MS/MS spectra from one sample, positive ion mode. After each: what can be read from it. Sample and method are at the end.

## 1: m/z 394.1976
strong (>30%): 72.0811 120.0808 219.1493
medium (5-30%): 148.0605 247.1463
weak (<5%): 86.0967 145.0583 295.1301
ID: Likely formula C19H27N3O6 ([M+H]+, ion C19H28N3O6+). (p = 0.98). Retention 1.4 min.
Structure candidates for C19H27N3O6 [M+H]+, most likely first: Phe-Val-Glu, CC(C)C(NC(=O)C(N)Cc1ccccc1)C(=O)NC(CCC(=O)O)C(=O)O, p=0.23 | Val-Phe-Glu, CC(C)C(N)C(=O)NC(Cc1ccccc1)C(=O)NC(CCC(=O)O)C(=O)O, p=0.05 | none of these, p=0.72
Fragment ions: 72.0811 C4H10N+ | 86.0967 C5H12N+ | 120.0808 C8H10N+ | 148.0605 C5H10NO4+ | 219.1493 C13H19N2O+

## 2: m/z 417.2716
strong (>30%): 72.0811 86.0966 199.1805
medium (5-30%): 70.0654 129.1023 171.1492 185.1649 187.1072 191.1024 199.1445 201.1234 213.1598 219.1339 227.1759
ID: Likely formula C19H36N4O6 ([M+H]+, ion C19H37N4O6+). Class: Polypeptides. (p = 0.95). Retention 2.0 min.
Structure candidates for C19H36N4O6 [M+H]+, most likely first: CCC(C)C(NC(=O)C(NC(=O)C(N)C(C)C)C(C)C)C(=O)NC(CO)C(=O)O (in silico), p=0.08 | CC(C)CC(NC(=O)C(NC(=O)C(N)C(C)C)C(C)C)C(=O)NC(CO)C(=O)O (in silico), p=0.03 | none of these, p=0.89
Fragment ions: 70.0654 C4H8N+ | 72.0811 C4H10N+ | 86.0966 C5H12N+ | 129.1023 C6H13N2O+ | 171.1492 C9H19N2O+ | 185.1649 C10H21N2O+ | 187.1072 C8H15N2O3+ | 191.1024 C7H15N2O4+ | 199.1445 C10H19N2O2+ | 199.1805 C11H23N2O+ | 201.1234 C9H17N2O3+ | 213.1598 C11H21N2O2+ | 219.1339 C9H19N2O4+ | 227.1759 C12H23N2O2+

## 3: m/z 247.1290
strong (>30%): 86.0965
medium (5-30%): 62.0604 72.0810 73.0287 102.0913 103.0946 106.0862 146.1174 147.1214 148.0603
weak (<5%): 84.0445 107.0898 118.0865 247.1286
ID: Likely formula C10H18N2O5 ([M+H]+, ion C10H19N2O5+). Class: Carboxylic acids and derivatives. (p = 0.99). Retention 0.4 min.
Structure candidates for C10H18N2O5 [M+H]+, most likely first: Ile-Asp, CCC(C)C(N)C(=O)NC(CC(=O)O)C(=O)O, p=0.18 | Leu-Asp, CC(C)CC(N)C(=O)NC(CC(=O)O)C(=O)O, p=0.11 | none of these, p=0.71
Fragment ions: 62.0604 C2H8NO+ | 72.0810 C4H10N+ | 73.0287 C3H5O2+ | 86.0965 C5H12N+ | 102.0913 C5H12NO+ | 106.0862 C4H12NO2+ | 146.1174 C7H16NO2+ | 148.0603 C5H10NO4+ | 247.1286 C10H19N2O5+ (precursor)

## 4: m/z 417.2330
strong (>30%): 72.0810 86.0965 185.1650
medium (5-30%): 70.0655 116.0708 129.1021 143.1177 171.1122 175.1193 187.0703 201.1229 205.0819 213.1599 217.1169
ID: Likely formula C18H32N4O7 ([M+H]+, ion C18H33N4O7+). Class: Polypeptides. (p = 0.98). Retention 0.8 min.
Fragment ions: 70.0655 C4H8N+ | 72.0810 C4H10N+ | 86.0965 C5H12N+ | 116.0708 C5H10NO2+ | 129.1021 C6H13N2O+ | 143.1177 C7H15N2O+ | 171.1122 C8H15N2O2+ | 175.1193 C6H15N4O2+ | 185.1650 C10H21N2O+ | 187.0703 C7H11N2O4+ | 201.1229 C9H17N2O3+ | 205.0819 C7H13N2O5+ | 213.1599 C11H21N2O2+

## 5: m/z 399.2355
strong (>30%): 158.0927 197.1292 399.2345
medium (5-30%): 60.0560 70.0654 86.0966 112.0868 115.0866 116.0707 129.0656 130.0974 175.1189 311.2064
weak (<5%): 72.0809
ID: Likely formula C17H30N6O5 ([M+H]+, ion C17H31N6O5+). Class: Polypeptides. (p = 0.97). Retention 0.8 min.
Structure candidates for C17H30N6O5 [M+H]+, most likely first: CC(C)CC(NC(=O)C1CCC(=O)N1)C(=O)NC(CCCN=C(N)N)C(=O)O, p=0.45 | Pyroglutamylisoleucylarginine, CCC(C)C(NC(=O)C1CCC(=O)N1)C(=O)NC(CCCN=C(N)N)C(=O)O, p=0.12 | none of these, p=0.43
Fragment ions: 70.0654 C4H8N+ | 72.0809 C4H10N+ | 86.0966 C5H12N+ | 112.0868 C5H10N3+ | 115.0866 C5H11N2O+ | 116.0707 C5H10NO2+ | 129.0656 C5H9N2O2+ | 130.0974 C5H12N3O+ | 158.0927 C6H12N3O2+ | 175.1189 C6H15N4O2+ | 197.1292 C10H17N2O2+ | 311.2064 C15H27N4O3+ | 399.2345 C17H31N6O5+ (precursor)

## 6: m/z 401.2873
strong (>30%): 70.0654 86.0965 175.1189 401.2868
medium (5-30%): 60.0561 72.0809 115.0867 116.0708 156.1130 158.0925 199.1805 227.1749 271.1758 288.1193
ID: isoleucylleucylarginine, CCC(C)C(N)C(=O)NC(CC(C)C)C(=O)NC(CCCN=C(N)N)C(=O)O or a close isomer (C18H36N6O4, [M+H]+). Class: Polypeptides. (p = 0.97). Retention 0.7 min.
Structure candidates for C18H36N6O4 [M+H]+, most likely first: leucylleucylarginine, CC(C)CC(N)C(=O)NC(CC(C)C)C(=O)NC(CCCN=C(N)N)C(=O)O, p=0.30 | isoleucylleucylarginine, CCC(C)C(N)C(=O)NC(CC(C)C)C(=O)NC(CCCN=C(N)N)C(=O)O, p=0.04 | leucylisoleucylarginine, CCC(C)C(NC(=O)C(N)CC(C)C)C(=O)NC(CCCN=C(N)N)C(=O)O, p=0.03 | none of these, p=0.63
Fragment ions: 70.0654 C4H8N+ | 72.0809 C4H10N+ | 86.0965 C5H12N+ | 115.0867 C5H11N2O+ | 116.0708 C5H10NO2+ | 156.1130 C7H14N3O+ | 158.0925 C6H12N3O2+ | 175.1189 C6H15N4O2+ | 199.1805 C11H23N2O+ | 227.1749 C12H23N2O2+ | 271.1758 C12H23N4O3+ | 401.2868 C18H37N6O4+ (precursor)

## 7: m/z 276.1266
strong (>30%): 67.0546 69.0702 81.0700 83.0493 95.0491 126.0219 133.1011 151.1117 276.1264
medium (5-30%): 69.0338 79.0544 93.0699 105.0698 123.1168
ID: Ion formula C12H22NO4S+; adduct and structure open. Class: Fatty Acyls. (p = 1.00). Retention 2.5 min.
Fragment ions: 67.0546 C5H7+ | 69.0338 C4H5O+ | 69.0702 C5H9+ | 79.0544 C6H7+ | 81.0700 C6H9+ | 83.0493 C5H7O+ | 93.0699 C7H9+ | 95.0491 C6H7O+ | 105.0698 C8H9+ | 123.1168 C9H15+ | 126.0219 C2H8NO3S+ | 133.1011 C10H13+ | 151.1117 C10H15O+ | 276.1264 C12H22NO4S+ (precursor)

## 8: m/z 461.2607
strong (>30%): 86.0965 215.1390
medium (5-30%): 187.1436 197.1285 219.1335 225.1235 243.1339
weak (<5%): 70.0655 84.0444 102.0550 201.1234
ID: Ion formula C20H37N4O8+; adduct and structure open. (p = 0.97). Retention 2.3 min.
Fragment ions: 86.0965 C5H12N+ | 102.0550 C4H8NO2+ | 187.1436 C9H19N2O2+ | 197.1285 C10H17N2O2+ | 201.1234 C9H17N2O3+ | 215.1390 C10H19N2O3+ | 219.1335 C9H19N2O4+ | 225.1235 C11H17N2O3+ | 243.1339 C11H19N2O4+

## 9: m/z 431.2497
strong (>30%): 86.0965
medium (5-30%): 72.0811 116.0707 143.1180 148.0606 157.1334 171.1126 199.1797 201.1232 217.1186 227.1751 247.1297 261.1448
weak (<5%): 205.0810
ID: Likely formula C19H34N4O7 ([M+H]+, ion C19H35N4O7+). Class: Polypeptides. (p = 0.91). Retention 1.6 min.
Fragment ions: 72.0811 C4H10N+ | 86.0965 C5H12N+ | 116.0707 C5H10NO2+ | 143.1180 C7H15N2O+ | 148.0606 C5H10NO4+ | 157.1334 C8H17N2O+ | 171.1126 C8H15N2O2+ | 199.1797 C11H23N2O+ | 201.1232 C9H17N2O3+ | 205.0810 C7H13N2O5+ | 217.1186 C9H17N2O4+ | 227.1751 C12H23N2O2+ | 247.1297 C10H19N2O5+ | 261.1448 C11H21N2O5+

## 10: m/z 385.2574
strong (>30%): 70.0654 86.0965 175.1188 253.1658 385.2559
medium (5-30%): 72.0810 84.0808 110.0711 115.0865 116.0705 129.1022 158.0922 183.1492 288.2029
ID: Likely formula C17H32N6O4 ([M+H]+, ion C17H33N6O4+). (p = 0.97). Retention 2.3 min.
Fragment ions: 70.0654 C4H8N+ | 72.0810 C4H10N+ | 84.0808 C5H10N+ | 86.0965 C5H12N+ | 110.0711 C5H8N3+ | 115.0865 C5H11N2O+ | 116.0705 C5H10NO2+ | 129.1022 C6H13N2O+ | 158.0922 C6H12N3O2+ | 175.1188 C6H15N4O2+ | 183.1492 C10H19N2O+ | 253.1658 C12H21N4O2+ | 288.2029 C12H26N5O3+ | 385.2559 C17H33N6O4+ (precursor)

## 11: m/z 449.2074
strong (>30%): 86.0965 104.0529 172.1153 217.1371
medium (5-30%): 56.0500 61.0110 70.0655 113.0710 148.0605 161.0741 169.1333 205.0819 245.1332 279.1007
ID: Likely formula C18H32N4O7S ([M+H]+, ion C18H33N4O7S+). Class: Polypeptides. (p = 0.98). Retention 2.1 min.
Structure candidates for C18H32N4O7S [M+H]+, most likely first: CSCCC(N)C(=O)NC(CC(C)C)C(=O)NC(CC(=O)O)C(=O)NC(C)C(=O)O (in silico), p=0.11 | none of these, p=0.89
Fragment ions: 56.0500 C3H6N+ | 61.0110 C2H5S+ | 70.0655 C4H8N+ | 86.0965 C5H12N+ | 104.0529 C4H10NS+ | 113.0710 C5H9N2O+ | 148.0605 C5H10NO4+ | 161.0741 C6H13N2OS+ | 169.1333 C9H17N2O+ | 172.1153 C9H18NS+ | 205.0819 C7H13N2O5+ | 217.1371 C10H21N2OS+ | 279.1007 C10H19N2O5S+

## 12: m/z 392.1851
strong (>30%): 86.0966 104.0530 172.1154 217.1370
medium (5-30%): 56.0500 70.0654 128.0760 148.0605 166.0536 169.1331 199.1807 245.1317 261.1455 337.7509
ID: Likely formula C16H29N3O6S ([M+H]+, ion C16H30N3O6S+). (p = 0.99). Retention 1.2 min.
Structure candidates for C16H29N3O6S [M+H]+, most likely first: Met-Leu-Glu, CSCCC(N)C(=O)NC(CC(C)C)C(=O)NC(CCC(=O)O)C(=O)O, p=0.10 | Met-Ile-Glu, CCC(C)C(NC(=O)C(N)CCSC)C(=O)NC(CCC(=O)O)C(=O)O, p=0.06 | none of these, p=0.84
Fragment ions: 56.0500 C3H6N+ | 70.0654 C4H8N+ | 86.0966 C5H12N+ | 104.0530 C4H10NS+ | 148.0605 C5H10NO4+ | 166.0536 C5H12NO3S+ | 169.1331 C9H17N2O+ | 172.1154 C9H18NS+ | 199.1807 C11H23N2O+ | 217.1370 C10H21N2OS+ | 245.1317 C11H21N2O2S+ | 261.1455 C11H21N2O5+

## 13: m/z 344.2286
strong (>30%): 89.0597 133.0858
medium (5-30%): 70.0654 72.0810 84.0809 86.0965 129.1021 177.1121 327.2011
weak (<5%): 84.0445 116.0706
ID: Ion formula C14H34NO8+; adduct and structure open. Class: Organooxygen compounds. (p = 1.00). Retention 2.3 min.
Fragment ions: 89.0597 C4H9O2+ | 133.0858 C6H13O3+ | 177.1121 C8H17O4+ | 327.2011 C14H31O8+

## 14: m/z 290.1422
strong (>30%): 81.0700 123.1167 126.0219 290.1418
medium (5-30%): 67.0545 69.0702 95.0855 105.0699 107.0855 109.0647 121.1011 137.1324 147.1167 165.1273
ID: Ion formula C13H24NO4S+; adduct and structure open. (p = 0.92). Retention 2.5 min.
Fragment ions: 67.0545 C5H7+ | 69.0702 C5H9+ | 81.0700 C6H9+ | 95.0855 C7H11+ | 105.0699 C8H9+ | 107.0855 C8H11+ | 109.0647 C7H9O+ | 121.1011 C9H13+ | 123.1167 C9H15+ | 126.0219 C2H8NO3S+ | 137.1324 C10H17+ | 147.1167 C11H15+ | 165.1273 C11H17O+ | 290.1418 C13H24NO4S+ (precursor)

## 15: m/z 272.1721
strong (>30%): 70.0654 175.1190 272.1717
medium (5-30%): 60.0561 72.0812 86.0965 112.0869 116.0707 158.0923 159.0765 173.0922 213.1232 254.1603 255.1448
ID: Likely formula C11H21N5O3 ([M+H]+, ion C11H22N5O3+). Class: Carboxylic acids and derivatives. (p = 0.96). Retention 0.5 min.
Fragment ions: 70.0654 C4H8N+ | 72.0812 C4H10N+ | 86.0965 C5H12N+ | 112.0869 C5H10N3+ | 116.0707 C5H10NO2+ | 158.0923 C6H12N3O2+ | 159.0765 C6H11N2O3+ | 173.0922 C7H13N2O3+ | 175.1190 C6H15N4O2+ | 213.1232 C10H17N2O3+ | 254.1603 C11H20N5O2+ | 255.1448 C11H19N4O3+ | 272.1717 C11H22N5O3+ (precursor)

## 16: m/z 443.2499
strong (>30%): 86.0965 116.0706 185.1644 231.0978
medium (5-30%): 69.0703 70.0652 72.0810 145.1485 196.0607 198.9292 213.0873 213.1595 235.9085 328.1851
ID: Likely formula C20H34N4O7 ([M+H]+, ion C20H35N4O7+). (p = 0.96). Retention 1.7 min.
Fragment ions: 69.0703 C5H9+ | 70.0652 C4H8N+ | 72.0810 C4H10N+ | 86.0965 C5H12N+ | 116.0706 C5H10NO2+ | 185.1644 C10H21N2O+ | 196.0607 C9H10NO4+ | 213.0873 C9H13N2O4+ | 213.1595 C11H21N2O2+ | 231.0978 C9H15N2O5+

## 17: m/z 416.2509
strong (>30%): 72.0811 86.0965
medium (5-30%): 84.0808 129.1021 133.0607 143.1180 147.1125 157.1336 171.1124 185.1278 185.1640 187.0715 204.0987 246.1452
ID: Likely formula C18H33N5O6 ([M+H]+, ion C18H34N5O6+). Class: Polypeptides. (p = 0.95). Retention 0.9 min.
Fragment ions: 72.0811 C4H10N+ | 84.0808 C5H10N+ | 86.0965 C5H12N+ | 129.1021 C6H13N2O+ | 133.0607 C4H9N2O3+ | 143.1180 C7H15N2O+ | 147.1125 C6H15N2O2+ | 157.1336 C8H17N2O+ | 171.1124 C8H15N2O2+ | 185.1278 C9H17N2O2+ | 185.1640 C10H21N2O+ | 187.0715 C7H11N2O4+ | 204.0987 C7H14N3O4+ | 246.1452 C10H20N3O4+

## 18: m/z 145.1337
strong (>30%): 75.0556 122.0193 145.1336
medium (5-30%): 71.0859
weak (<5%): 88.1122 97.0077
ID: Likely formula C7H16N2O ([M+H]+, ion C7H17N2O+). (p = 0.98). Retention 2.1 min.
Fragment ions: 71.0859 C5H11+ | 75.0556 C2H7N2O+ | 88.1122 C5H14N+ | 145.1336 C7H17N2O+ (precursor)

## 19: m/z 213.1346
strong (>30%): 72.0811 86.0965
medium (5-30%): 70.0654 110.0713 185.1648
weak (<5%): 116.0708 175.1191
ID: Ion formula C9H17N4O2+; adduct and structure open. Class: Carboxylic acids and derivatives. (p = 0.95). Retention 1.0 min.
Structure candidates for C9H16N4O2 [M+H]+, most likely first: N=C(N)NCCCCNC(=O)C=CC=O (in silico), p=0.15 | none of these, p=0.85
Fragment ions: 70.0654 C4H8N+ | 72.0811 C4H10N+ | 86.0965 C5H12N+ | 110.0713 C5H8N3+ | 116.0708 C5H10NO2+

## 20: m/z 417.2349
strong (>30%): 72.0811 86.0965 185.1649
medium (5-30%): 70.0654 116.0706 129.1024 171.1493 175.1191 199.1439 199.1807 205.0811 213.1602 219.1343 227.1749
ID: Likely formula C18H32N4O7 ([M+H]+, ion C18H33N4O7+). Class: Polypeptides. (p = 0.94). Retention 1.1 min.
Fragment ions: 70.0654 C4H8N+ | 72.0811 C4H10N+ | 86.0965 C5H12N+ | 116.0706 C5H10NO2+ | 129.1024 C6H13N2O+ | 171.1493 C9H19N2O+ | 175.1191 C6H15N4O2+ | 185.1649 C10H21N2O+ | 199.1439 C10H19N2O2+ | 199.1807 C11H23N2O+ | 205.0811 C7H13N2O5+ | 213.1602 C11H21N2O2+ | 219.1343 C9H19N2O4+ | 227.1749 C12H23N2O2+

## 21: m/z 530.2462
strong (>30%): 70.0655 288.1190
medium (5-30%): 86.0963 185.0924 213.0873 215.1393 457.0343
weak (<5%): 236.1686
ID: Likely formula C22H35N5O10 ([M+H]+, ion C22H36N5O10+). Class: Polypeptides. (p = 0.97). Retention 1.2 min.
Fragment ions: 70.0655 C4H8N+ | 86.0963 C5H12N+ | 185.0924 C8H13N2O3+ | 213.0873 C9H13N2O4+ | 215.1393 C10H19N2O3+ | 288.1190 C11H18N3O6+

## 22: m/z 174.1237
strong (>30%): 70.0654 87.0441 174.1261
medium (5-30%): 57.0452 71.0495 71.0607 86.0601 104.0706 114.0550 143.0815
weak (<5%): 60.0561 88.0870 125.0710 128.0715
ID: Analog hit: Symmetric dimethylarginine | CN=C(NC)NCCCC(N)C(=O)O | [M+H]+ | delta -29.0265 | -CH3N. 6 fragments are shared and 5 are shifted. Formula C7H15N3O2, [M+H]+. The scaffold is a hypothesis. Retention 0.4 min.
Fragment ions: 57.0452 C2H5N2+ | 70.0654 C4H8N+ | 71.0495 C4H7O+ | 71.0607 C3H7N2+ | 86.0601 C4H8NO+ | 87.0441 C4H7O2+ | 88.0870 C3H10N3+ | 104.0706 C4H10NO2+ | 143.0815 C6H11N2O2+

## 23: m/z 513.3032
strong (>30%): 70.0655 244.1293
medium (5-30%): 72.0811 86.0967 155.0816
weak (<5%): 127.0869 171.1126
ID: Ion formula C23H41N6O7+; adduct and structure open. (p = 0.99). Retention 2.6 min.
Fragment ions: 70.0655 C4H8N+ | 72.0811 C4H10N+ | 86.0967 C5H12N+ | 127.0869 C6H11N2O+ | 155.0816 C7H11N2O2+ | 244.1293 C10H18N3O4+

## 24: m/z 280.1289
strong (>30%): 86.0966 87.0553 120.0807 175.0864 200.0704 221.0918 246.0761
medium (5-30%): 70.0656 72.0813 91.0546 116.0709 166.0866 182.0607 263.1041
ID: Tentative: asparaginyl-phenylalanine (C13H17N3O4, [M+H]+), NC(=O)CC(N)C(=O)NC(Cc1ccccc1)C(=O)O, or a close isomer. Belongs to Carboxylic acids and derivatives. Retention 0.9 min.
Fragment ions: 70.0656 C4H8N+ | 72.0813 C4H10N+ | 86.0966 C5H12N+ | 87.0553 C3H7N2O+ | 91.0546 C7H7+ | 120.0807 C8H10N+ | 166.0866 C9H12NO2+ | 175.0864 C10H11N2O+ | 182.0607 C12H8NO+ | 200.0704 C12H10NO2+ | 221.0918 C11H13N2O3+

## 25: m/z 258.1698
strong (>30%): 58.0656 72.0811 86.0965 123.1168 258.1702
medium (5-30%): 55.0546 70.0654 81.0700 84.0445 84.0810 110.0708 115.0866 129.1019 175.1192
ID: Likely formula C13H23NO4 ([M+H]+, ion C13H24NO4+). (p = 0.97). Retention 1.0 min.
Structure candidates for C13H23NO4 [M+H]+, most likely first: 4-oxo-4-(2,2,6,6-tetramethylpiperidin-4-yl)oxybutanoic acid, CC1(C)CC(OC(=O)CCC(=O)O)CC(C)(C)N1, p=0.49 | 4-oxo-4-(1,5,6,6-tetramethylpiperidin-2-yl)oxybutanoic acid, CC1CCC(OC(=O)CCC(=O)O)N(C)C1(C)C, p=0.04 | COC(=O)CC(=O)OC1CC(C)(C)NC(C)(C)C1, p=0.04 | 4-oxo-4-(2,2,3,3-tetramethylpiperidin-1-yl)oxybutanoic acid, CC1(C)CCCN(OC(=O)CCC(=O)O)C1(C)C, p=0.04 | none of these, p=0.39
Fragment ions: 55.0546 C4H7+ | 58.0656 C3H8N+ | 70.0654 C4H8N+ | 72.0811 C4H10N+ | 81.0700 C6H9+ | 84.0445 C4H6NO+ | 84.0810 C5H10N+ | 86.0965 C5H12N+ | 123.1168 C9H15+ | 258.1702 C13H24NO4+ (precursor)

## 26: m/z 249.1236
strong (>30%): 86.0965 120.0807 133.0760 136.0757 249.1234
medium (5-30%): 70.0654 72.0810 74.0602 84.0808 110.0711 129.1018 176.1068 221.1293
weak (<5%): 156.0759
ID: Tentative composition C13H17N2O3+. (p = 0.87). Retention 1.2 min.
Fragment ions: 70.0654 C4H8N+ | 72.0810 C4H10N+ | 74.0602 C3H8NO+ | 84.0808 C5H10N+ | 86.0965 C5H12N+ | 120.0807 C8H10N+ | 129.1018 C6H13N2O+ | 133.0760 C8H9N2+ | 136.0757 C8H10NO+ | 176.1068 C11H14NO+ | 221.1293 C12H17N2O2+ | 249.1234 C13H17N2O3+ (precursor)

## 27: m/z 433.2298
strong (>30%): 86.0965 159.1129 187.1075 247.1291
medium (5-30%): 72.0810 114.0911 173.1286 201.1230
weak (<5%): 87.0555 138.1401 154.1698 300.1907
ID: Likely formula C18H32N4O8 ([M+H]+, ion C18H33N4O8+). (p = 1.00). Retention 1.5 min.
Fragment ions: 72.0810 C4H10N+ | 86.0965 C5H12N+ | 87.0555 C3H7N2O+ | 114.0911 C6H12NO+ | 159.1129 C7H15N2O2+ | 173.1286 C8H17N2O2+ | 187.1075 C8H15N2O3+ | 201.1230 C9H17N2O3+ | 247.1291 C10H19N2O5+ | 300.1907 C14H26N3O4+

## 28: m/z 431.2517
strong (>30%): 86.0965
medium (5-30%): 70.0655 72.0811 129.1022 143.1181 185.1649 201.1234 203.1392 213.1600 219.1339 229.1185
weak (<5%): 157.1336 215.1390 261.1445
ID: Likely formula C19H34N4O7 ([M+H]+, ion C19H35N4O7+). (p = 0.91). Retention 2.5 min.
Fragment ions: 70.0655 C4H8N+ | 72.0811 C4H10N+ | 86.0965 C5H12N+ | 129.1022 C6H13N2O+ | 143.1181 C7H15N2O+ | 157.1336 C8H17N2O+ | 185.1649 C10H21N2O+ | 201.1234 C9H17N2O3+ | 203.1392 C9H19N2O3+ | 213.1600 C11H21N2O2+ | 215.1390 C10H19N2O3+ | 219.1339 C9H19N2O4+ | 229.1185 C10H17N2O4+ | 261.1445 C11H21N2O5+

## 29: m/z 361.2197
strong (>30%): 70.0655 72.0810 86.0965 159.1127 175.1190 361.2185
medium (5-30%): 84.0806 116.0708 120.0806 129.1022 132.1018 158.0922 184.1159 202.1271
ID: Tentative composition C14H29N6O5+. (p = 0.58). Retention 2.1 min.
Structure candidates for C14H28N6O5 [M+H]+, most likely first: Ser-Val-Arg, CC(C)C(NC(=O)C(N)CO)C(=O)NC(CCCN=C(N)N)C(=O)O, p=0.22 | Val-Ser-Arg, CC(C)C(N)C(=O)NC(CO)C(=O)NC(CCCN=C(N)N)C(=O)O, p=0.07 | none of these, p=0.71
Fragment ions: 70.0655 C4H8N+ | 72.0810 C4H10N+ | 84.0806 C5H10N+ | 86.0965 C5H12N+ | 116.0708 C5H10NO2+ | 120.0806 C8H10N+ | 129.1022 C6H13N2O+ | 132.1018 C6H14NO2+ | 158.0922 C6H12N3O2+ | 159.1127 C7H15N2O2+ | 175.1190 C6H15N4O2+ | 361.2185 C14H29N6O5+ (precursor)

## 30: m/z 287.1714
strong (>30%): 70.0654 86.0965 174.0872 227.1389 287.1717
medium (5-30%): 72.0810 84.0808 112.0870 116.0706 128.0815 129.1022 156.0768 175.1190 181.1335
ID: Likely formula C12H22N4O4 ([M+H]+, ion C12H23N4O4+). Class: Carboxylic acids and derivatives. (p = 0.98). Retention 2.4 min.
Fragment ions: 70.0654 C4H8N+ | 72.0810 C4H10N+ | 84.0808 C5H10N+ | 86.0965 C5H12N+ | 112.0870 C5H10N3+ | 116.0706 C5H10NO2+ | 128.0815 C5H10N3O+ | 129.1022 C6H13N2O+ | 156.0768 C6H10N3O2+ | 174.0872 C6H12N3O3+ | 175.1190 C6H15N4O2+ | 181.1335 C10H17N2O+ | 227.1389 C11H19N2O3+ | 287.1717 C12H23N4O4+ (precursor)

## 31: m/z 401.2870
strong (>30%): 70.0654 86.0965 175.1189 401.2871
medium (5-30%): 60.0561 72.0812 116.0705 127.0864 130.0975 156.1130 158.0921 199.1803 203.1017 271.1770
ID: isoleucylleucylarginine, CCC(C)C(N)C(=O)NC(CC(C)C)C(=O)NC(CCCN=C(N)N)C(=O)O or a close isomer (C18H36N6O4, [M+H]+). Class: Polypeptides. (p = 0.97). Retention 1.1 min.
Structure candidates for C18H36N6O4 [M+H]+, most likely first: leucylleucylarginine, CC(C)CC(N)C(=O)NC(CC(C)C)C(=O)NC(CCCN=C(N)N)C(=O)O, p=0.30 | isoleucylleucylarginine, CCC(C)C(N)C(=O)NC(CC(C)C)C(=O)NC(CCCN=C(N)N)C(=O)O, p=0.04 | leucylisoleucylarginine, CCC(C)C(NC(=O)C(N)CC(C)C)C(=O)NC(CCCN=C(N)N)C(=O)O, p=0.03 | none of these, p=0.63
Fragment ions: 70.0654 C4H8N+ | 72.0812 C4H10N+ | 86.0965 C5H12N+ | 116.0705 C5H10NO2+ | 127.0864 C6H11N2O+ | 130.0975 C5H12N3O+ | 156.1130 C7H14N3O+ | 158.0921 C6H12N3O2+ | 175.1189 C6H15N4O2+ | 199.1803 C11H23N2O+ | 271.1770 C12H23N4O3+ | 401.2871 C18H37N6O4+ (precursor)

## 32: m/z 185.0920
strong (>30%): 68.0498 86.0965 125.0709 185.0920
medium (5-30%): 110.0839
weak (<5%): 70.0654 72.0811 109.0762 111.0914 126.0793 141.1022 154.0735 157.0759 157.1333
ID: Ion formula C8H13N2O3+; adduct and structure open. (p = 0.99). Retention 0.4 min.
Structure candidates for C8H12N2O3 [M+H]+, most likely first: COC(C(=O)[O-])c1cn(C)c[n+]1C, p=0.27 | none of these, p=0.73
Fragment ions: 68.0498 C4H6N+ | 70.0654 C4H8N+ | 72.0811 C4H10N+ | 86.0965 C5H12N+ | 109.0762 C6H9N2+ | 111.0914 C6H11N2+ | 125.0709 C6H9N2O+ | 141.1022 C7H13N2O+ | 185.0920 C8H13N2O3+ (precursor)

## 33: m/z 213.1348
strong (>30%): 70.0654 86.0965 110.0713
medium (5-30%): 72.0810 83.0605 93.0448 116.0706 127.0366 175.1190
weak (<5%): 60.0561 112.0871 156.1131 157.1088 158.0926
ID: Likely formula C9H16N4O2 ([M+H]+, ion C9H17N4O2+). Class: Carboxylic acids and derivatives. (p = 0.91). Retention 1.8 min.
Structure candidates for C9H16N4O2 [M+H]+, most likely first: 3-aminopropyl (2S)-2-amino-3-(1H-imidazol-5-yl)propanoate, NCCCOC(=O)C(N)Cc1cnc[nH]1, p=0.13 | NC(Cc1cnc[nH]1)C(=O)NCCCO (in silico), p=0.06 | none of these, p=0.81
Fragment ions: 70.0654 C4H8N+ | 72.0810 C4H10N+ | 83.0605 C4H7N2+ | 86.0965 C5H12N+ | 93.0448 C5H5N2+ | 110.0713 C5H8N3+ | 116.0706 C5H10NO2+ | 156.1131 C7H14N3O+ | 158.0926 C6H12N3O2+ | 175.1190 C6H15N4O2+

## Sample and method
Source given for the study: environmental samples
Instrument: Q Exactive
Method: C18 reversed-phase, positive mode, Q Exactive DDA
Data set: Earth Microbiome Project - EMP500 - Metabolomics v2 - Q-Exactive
